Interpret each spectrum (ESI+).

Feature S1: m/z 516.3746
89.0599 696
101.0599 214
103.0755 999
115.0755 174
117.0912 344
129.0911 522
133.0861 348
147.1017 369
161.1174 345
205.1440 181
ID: Likely formula C24H50O10 ([M+NH4]+, ion C24H54NO10+). Confidence 0.97. It comes off at 389 s.
Fragment ions: 89.0599: C4H9O2+; 101.0599: C5H9O2+; 103.0755: C5H11O2+; 115.0755: C6H11O2+; 117.0912: C6H13O2+; 129.0911: C7H13O2+; 133.0861: C6H13O3+; 147.1017: C7H15O3+; 161.1174: C8H17O3+; 205.1440: C10H21O4+

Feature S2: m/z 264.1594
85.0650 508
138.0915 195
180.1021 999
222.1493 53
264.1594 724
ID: Ion formula C15H22NO3+; adduct and structure open. Confidence 1.00. It comes off at 320 s.
Fragment ions: 85.0650: C5H9O+; 138.0915: C8H12NO+; 180.1021: C10H14NO2+; 222.1493: C13H20NO2+; 264.1594: precursor

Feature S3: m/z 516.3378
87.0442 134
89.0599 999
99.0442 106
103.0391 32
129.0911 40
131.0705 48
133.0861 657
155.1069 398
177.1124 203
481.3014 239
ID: Likely formula C23H46O11 ([M+NH4]+, ion C23H50NO11+). Confidence 0.94. It comes off at 378 s.
Fragment ions: 87.0442: C4H7O2+; 89.0599: C4H9O2+; 99.0442: C5H7O2+; 129.0911: C7H13O2+; 131.0705: C6H11O3+; 133.0861: C6H13O3+; 155.1069: C9H15O2+; 177.1124: C8H17O4+; 481.3014: C23H45O10+

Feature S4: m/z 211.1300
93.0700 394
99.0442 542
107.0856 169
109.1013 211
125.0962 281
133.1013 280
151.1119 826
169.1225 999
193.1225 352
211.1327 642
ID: Ion formula C12H19O3+; adduct and structure open. Confidence 0.92. It comes off at 353 s.
Fragment ions: 93.0700: C7H9+; 99.0442: C5H7O2+; 107.0856: C8H11+; 109.1013: C8H13+; 125.0962: C8H13O+; 133.1013: C10H13+; 151.1119: C10H15O+; 169.1225: C10H17O2+; 193.1225: C12H17O2+; 211.1327: precursor

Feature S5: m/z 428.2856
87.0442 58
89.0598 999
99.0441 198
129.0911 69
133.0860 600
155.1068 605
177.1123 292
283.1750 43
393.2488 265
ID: Likely formula C19H38O9 ([M+NH4]+, ion C19H42NO9+). Confidence 0.95. It comes off at 362 s.
Fragment ions: 87.0442: C4H7O2+; 89.0598: C4H9O2+; 99.0441: C5H7O2+; 129.0911: C7H13O2+; 133.0860: C6H13O3+; 155.1068: C9H15O2+; 177.1123: C8H17O4+; 283.1750: C12H27O7+; 393.2488: C19H37O8+

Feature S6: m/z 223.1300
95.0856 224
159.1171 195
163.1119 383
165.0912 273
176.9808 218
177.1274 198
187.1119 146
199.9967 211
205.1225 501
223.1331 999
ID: Ion formula C13H19O3+; adduct and structure open. Confidence 0.92. It comes off at 333 s.
Fragment ions: 95.0856: C7H11+; 159.1171: C12H15+; 163.1119: C11H15O+; 165.0912: C10H13O2+; 177.1274: C12H17O+; 187.1119: C13H15O+; 205.1225: C13H17O2+; 223.1331: precursor

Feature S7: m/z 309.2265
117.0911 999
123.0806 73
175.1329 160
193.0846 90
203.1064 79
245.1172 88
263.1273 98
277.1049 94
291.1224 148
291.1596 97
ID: Likely formula C15H32O6 ([M+H]+, ion C15H33O6+). Confidence 0.96. It comes off at 322 s.
Fragment ions: 117.0911: C6H13O2+; 123.0806: C8H11O+; 175.1329: C9H19O3+

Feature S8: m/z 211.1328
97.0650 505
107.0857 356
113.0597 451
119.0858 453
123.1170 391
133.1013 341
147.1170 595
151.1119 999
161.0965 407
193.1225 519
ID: Likely formula C12H18O3 ([M+H]+, ion C12H19O3+). Confidence 0.84. It comes off at 378 s.
Fragment ions: 97.0650: C6H9O+; 107.0857: C8H11+; 113.0597: C6H9O2+; 119.0858: C9H11+; 123.1170: C9H15+; 133.1013: C10H13+; 147.1170: C11H15+; 151.1119: C10H15O+; 161.0965: C11H13O+; 193.1225: C12H17O2+

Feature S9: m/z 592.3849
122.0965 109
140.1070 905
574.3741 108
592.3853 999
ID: Ion formula C33H54NO8+; adduct and structure open. Confidence 0.91. It comes off at 361 s.
Fragment ions: 122.0965: C8H12N+; 140.1070: C8H14NO+; 574.3741: C33H52NO7+; 592.3853: precursor

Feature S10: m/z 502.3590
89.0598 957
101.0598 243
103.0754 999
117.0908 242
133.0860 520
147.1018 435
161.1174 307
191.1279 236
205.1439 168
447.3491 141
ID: Likely formula C23H48O10 ([M+NH4]+, ion C23H52NO10+). Class: Organooxygen compounds. Confidence 0.97. It comes off at 358 s.
Fragment ions: 89.0598: C4H9O2+; 101.0598: C5H9O2+; 103.0754: C5H11O2+; 117.0908: C6H13O2+; 133.0860: C6H13O3+; 147.1018: C7H15O3+; 161.1174: C8H17O3+; 191.1279: C9H19O4+; 205.1439: C10H21O4+

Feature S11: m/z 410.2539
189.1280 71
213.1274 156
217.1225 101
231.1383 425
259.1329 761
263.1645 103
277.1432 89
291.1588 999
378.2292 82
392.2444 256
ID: Ion formula C22H36NO6+; adduct and structure open. Confidence 0.98. It comes off at 385 s.
Fragment ions: 189.1280: C13H17O+; 213.1274: C15H17O+; 217.1225: C14H17O2+; 231.1383: C15H19O2+; 263.1645: C16H23O3+; 277.1432: C16H21O4+; 291.1588: C17H23O4+; 378.2292: C21H32NO5+; 392.2444: C22H34NO5+

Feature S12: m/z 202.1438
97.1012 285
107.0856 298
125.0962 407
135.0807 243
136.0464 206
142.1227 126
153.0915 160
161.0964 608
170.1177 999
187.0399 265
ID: Likely formula C10H19NO3 ([M+H]+, ion C10H20NO3+). Confidence 0.94. It comes off at 334 s.
Ranked candidates for C10H19NO3 [M+H]+: methyl 9-amino-9-oxononanoate, COC(=O)CCCCCCCC(N)=O 42%; 10-amino-10-oxodecanoic acid, NC(=O)CCCCCCCCC(=O)O 3%; 8-amino-3,6-dimethyl-8-oxooctanoic acid, CC(CCC(C)CC(=O)O)CC(N)=O 3%; something else 52%
Fragment ions: 97.1012: C7H13+; 107.0856: C8H11+; 125.0962: C8H13O+; 135.0807: C9H11O+; 142.1227: C8H16NO+; 153.0915: C9H13O2+; 170.1177: C9H16NO2+

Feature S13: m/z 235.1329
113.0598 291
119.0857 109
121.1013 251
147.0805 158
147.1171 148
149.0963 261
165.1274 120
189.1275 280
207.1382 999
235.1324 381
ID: Ion formula C14H19O3+; adduct and structure open. Confidence 1.00. It comes off at 365 s.
Fragment ions: 113.0598: C6H9O2+; 119.0857: C9H11+; 121.1013: C9H13+; 147.0805: C10H11O+; 147.1171: C11H15+; 149.0963: C10H13O+; 165.1274: C11H17O+; 189.1275: C13H17O+; 207.1382: C13H19O2+; 235.1324: precursor

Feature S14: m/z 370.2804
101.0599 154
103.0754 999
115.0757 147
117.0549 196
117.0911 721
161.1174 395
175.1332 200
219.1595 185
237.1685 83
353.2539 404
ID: Likely formula C17H36O7 ([M+NH4]+, ion C17H40NO7+). Confidence 0.96. It comes off at 335 s.
Ranked candidates for C17H36O7 [M+NH4]+: CC(O)COC(C)COC(C)COC(C)COC(C)COCCO (in silico) 7%; OCCCOCCCOCCCOCCCOCCOCCCO (in silico) 3%; something else 90%
Fragment ions: 101.0599: C5H9O2+; 103.0754: C5H11O2+; 115.0757: C6H11O2+; 117.0549: C5H9O3+; 117.0911: C6H13O2+; 161.1174: C8H17O3+; 175.1332: C9H19O3+; 353.2539: C17H37O7+

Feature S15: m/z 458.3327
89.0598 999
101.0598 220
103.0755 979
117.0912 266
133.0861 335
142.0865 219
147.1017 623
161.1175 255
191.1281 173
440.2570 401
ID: Ion formula C21H48NO9+; adduct and structure open. Class: Organooxygen compounds. Confidence 0.93. It comes off at 357 s.
Fragment ions: 89.0598: C4H9O2+; 101.0598: C5H9O2+; 103.0755: C5H11O2+; 117.0912: C6H13O2+; 133.0861: C6H13O3+; 147.1017: C7H15O3+; 161.1175: C8H17O3+; 191.1281: C9H19O4+

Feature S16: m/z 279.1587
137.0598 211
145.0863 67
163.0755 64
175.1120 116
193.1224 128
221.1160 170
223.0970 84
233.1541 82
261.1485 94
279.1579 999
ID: Ion formula C16H23O4+; adduct and structure open. Confidence 1.00. It comes off at 349 s.
Fragment ions: 137.0598: C8H9O2+; 145.0863: C7H13O3+; 163.0755: C10H11O2+; 175.1120: C12H15O+; 193.1224: C12H17O2+; 223.0970: C12H15O4+; 233.1541: C15H21O2+; 261.1485: C16H21O3+; 279.1579: precursor

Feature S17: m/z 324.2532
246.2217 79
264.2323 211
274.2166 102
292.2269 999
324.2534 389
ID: Likely formula C19H33NO3 ([M+H]+, ion C19H34NO3+). Confidence 0.74. It comes off at 339 s.
Fragment ions: 246.2217: C17H28N+; 264.2323: C17H30NO+; 274.2166: C18H28NO+; 292.2269: C18H30NO2+; 324.2534: precursor

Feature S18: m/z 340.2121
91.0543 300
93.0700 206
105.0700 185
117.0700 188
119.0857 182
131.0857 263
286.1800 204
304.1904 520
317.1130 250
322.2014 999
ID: Ion formula C18H30NO5+; adduct and structure open. Confidence 1.00. It comes off at 373 s.
Fragment ions: 91.0543: C7H7+; 93.0700: C7H9+; 105.0700: C8H9+; 117.0700: C9H9+; 119.0857: C9H11+; 131.0857: C10H11+; 286.1800: C18H24NO2+; 304.1904: C18H26NO3+; 322.2014: C18H28NO4+

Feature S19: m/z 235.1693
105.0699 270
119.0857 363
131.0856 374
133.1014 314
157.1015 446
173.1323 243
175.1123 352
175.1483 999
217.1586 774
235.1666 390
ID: Ion formula C15H23O2+; adduct and structure open. Confidence 1.00. It comes off at 389 s.
Fragment ions: 105.0699: C8H9+; 119.0857: C9H11+; 131.0856: C10H11+; 133.1014: C10H13+; 157.1015: C12H13+; 173.1323: C13H17+; 175.1123: C12H15O+; 175.1483: C13H19+; 217.1586: C15H21O+

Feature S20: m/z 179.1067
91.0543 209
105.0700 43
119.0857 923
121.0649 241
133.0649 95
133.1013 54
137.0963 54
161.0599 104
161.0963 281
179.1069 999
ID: Ion formula C11H15O2+; adduct and structure open. Confidence 1.00. It comes off at 327 s.
Fragment ions: 91.0543: C7H7+; 105.0700: C8H9+; 119.0857: C9H11+; 121.0649: C8H9O+; 133.0649: C9H9O+; 133.1013: C10H13+; 137.0963: C9H13O+; 161.0963: C11H13O+; 179.1069: precursor

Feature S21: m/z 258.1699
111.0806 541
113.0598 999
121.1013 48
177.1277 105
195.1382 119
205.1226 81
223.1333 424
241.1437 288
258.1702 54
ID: Ion formula C13H24NO4+; adduct and structure open. Confidence 1.00. It comes off at 382 s.
Fragment ions: 111.0806: C7H11O+; 113.0598: C6H9O2+; 121.1013: C9H13+; 177.1277: C12H17O+; 195.1382: C12H19O2+; 205.1226: C13H17O2+; 223.1333: C13H19O3+; 241.1437: C13H21O4+; 258.1702: precursor

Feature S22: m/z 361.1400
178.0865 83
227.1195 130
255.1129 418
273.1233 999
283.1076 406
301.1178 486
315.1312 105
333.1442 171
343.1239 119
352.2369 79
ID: Likely formula C18H20N2O6 ([M+H]+, ion C18H21N2O6+). Confidence 0.95. It comes off at 324 s.
Ranked candidates for C18H20N2O6 [M+H]+: CC1=C(CCC(=O)O)C(=Cc2[nH]c(C=O)c(C)c2CCC(=O)O)NC1=O (in silico) 9%; Cc1c(-c2[nH]c(C=O)c(CCC(=O)O)c2C)[nH]c(C=O)c1CCC(=O)O (in silico) 3%; Cc1c(C=O)[nH]c(-c2[nH]c(C=O)c(C)c2CCC(=O)O)c1CCC(=O)O (in silico) 3%; something else 85%
Fragment ions: 178.0865: C10H12NO2+; 255.1129: C15H15N2O2+; 273.1233: C15H17N2O3+; 283.1076: C16H15N2O3+; 301.1178: C16H17N2O4+; 333.1442: C17H21N2O5+

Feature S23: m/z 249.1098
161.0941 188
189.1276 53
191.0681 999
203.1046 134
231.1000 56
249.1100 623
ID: Likely formula C12H18O4 ([M+Na]+, ion C12H18NaO4+). Confidence 0.96. It comes off at 389 s.
Fragment ions: 161.0941: C9H14NaO+; 191.0681: C9H12NaO3+; 203.1046: C11H16NaO2+; 231.1000: C12H16NaO3+; 249.1100: precursor

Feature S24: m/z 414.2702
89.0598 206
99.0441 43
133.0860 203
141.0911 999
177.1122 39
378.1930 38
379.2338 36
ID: Likely formula C18H36O9 ([M+NH4]+, ion C18H40NO9+). Confidence 0.95. It comes off at 330 s.
Fragment ions: 89.0598: C4H9O2+; 99.0441: C5H7O2+; 133.0860: C6H13O3+; 141.0911: C8H13O2+

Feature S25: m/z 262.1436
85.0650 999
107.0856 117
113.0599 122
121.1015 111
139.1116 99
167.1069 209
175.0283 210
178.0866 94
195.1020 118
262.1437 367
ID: Ion formula C15H20NO3+; adduct and structure open. Confidence 0.99. It comes off at 318 s.
Fragment ions: 85.0650: C5H9O+; 107.0856: C8H11+; 113.0599: C6H9O2+; 121.1015: C9H13+; 139.1116: C9H15O+; 167.1069: C10H15O2+; 178.0866: C10H12NO2+; 195.1020: C11H15O3+; 262.1437: precursor

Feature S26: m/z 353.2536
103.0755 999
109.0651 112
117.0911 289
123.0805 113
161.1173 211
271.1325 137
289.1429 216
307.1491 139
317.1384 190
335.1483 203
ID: Likely formula C17H36O7 ([M+H]+, ion C17H37O7+). Confidence 0.94. It comes off at 341 s.
Fragment ions: 103.0755: C5H11O2+; 109.0651: C7H9O+; 117.0911: C6H13O2+; 123.0805: C8H11O+; 161.1173: C8H17O3+

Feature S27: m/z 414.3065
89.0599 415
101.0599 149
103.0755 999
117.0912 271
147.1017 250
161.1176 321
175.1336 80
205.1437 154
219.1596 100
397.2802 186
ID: Likely formula C19H40O8 ([M+NH4]+, ion C19H44NO8+). Class: Organooxygen compounds. Confidence 0.92. It comes off at 344 s.
Fragment ions: 89.0599: C4H9O2+; 101.0599: C5H9O2+; 103.0755: C5H11O2+; 117.0912: C6H13O2+; 147.1017: C7H15O3+; 161.1176: C8H17O3+; 175.1336: C9H19O3+; 205.1437: C10H21O4+; 219.1596: C11H23O4+; 397.2802: C19H41O8+

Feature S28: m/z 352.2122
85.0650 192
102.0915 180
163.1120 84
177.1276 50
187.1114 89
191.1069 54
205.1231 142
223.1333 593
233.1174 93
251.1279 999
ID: Ion formula C19H30NO5+; adduct and structure open. Confidence 1.00. It comes off at 327 s.
Fragment ions: 85.0650: C5H9O+; 163.1120: C11H15O+; 177.1276: C12H17O+; 187.1114: C13H15O+; 191.1069: C12H15O2+; 205.1231: C13H17O2+; 223.1333: C13H19O3+; 233.1174: C14H17O3+; 251.1279: C14H19O4+

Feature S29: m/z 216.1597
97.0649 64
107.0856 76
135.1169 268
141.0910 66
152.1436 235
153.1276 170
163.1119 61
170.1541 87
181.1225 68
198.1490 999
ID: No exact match. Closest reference: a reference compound, CCCC(C)CC(CN)CC(=O)O ([M+H]+ 188.1645), shifted by +27.9949 (+CO). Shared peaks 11, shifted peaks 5. Likely C11H21NO3, observed as [M+H]+. The link is tentative. It comes off at 346 s.
Fragment ions: 97.0649: C6H9O+; 107.0856: C8H11+; 135.1169: C10H15+; 152.1436: C10H18N+; 153.1276: C10H17O+; 163.1119: C11H15O+; 170.1541: C10H20NO+; 181.1225: C11H17O2+; 198.1490: C11H20NO2+

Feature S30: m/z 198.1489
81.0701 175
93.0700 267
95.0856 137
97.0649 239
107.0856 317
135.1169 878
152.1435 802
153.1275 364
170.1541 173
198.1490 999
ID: Ion formula C11H20NO2+; adduct and structure open. Confidence 1.00. It comes off at 347 s.
Fragment ions: 81.0701: C6H9+; 93.0700: C7H9+; 95.0856: C7H11+; 97.0649: C6H9O+; 107.0856: C8H11+; 135.1169: C10H15+; 152.1435: C10H18N+; 153.1275: C10H17O+; 170.1541: C10H20NO+; 198.1490: precursor

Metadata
Source: Pseudo-nitzschia multiseries
Acquired on: Q-Exactive
Preparation in this study: Solid phase extraction (PPL) of water, eluted with methanol; reverse phase C18 LC-MS, Q Exactive, positive electrospray.
Study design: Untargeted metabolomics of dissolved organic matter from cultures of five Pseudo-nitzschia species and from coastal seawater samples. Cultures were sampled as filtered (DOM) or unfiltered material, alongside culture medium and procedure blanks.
Material: culture dissolved organic matter
Extract: filtered (DOM)
Title: Pseudonitzschia Metabolomes
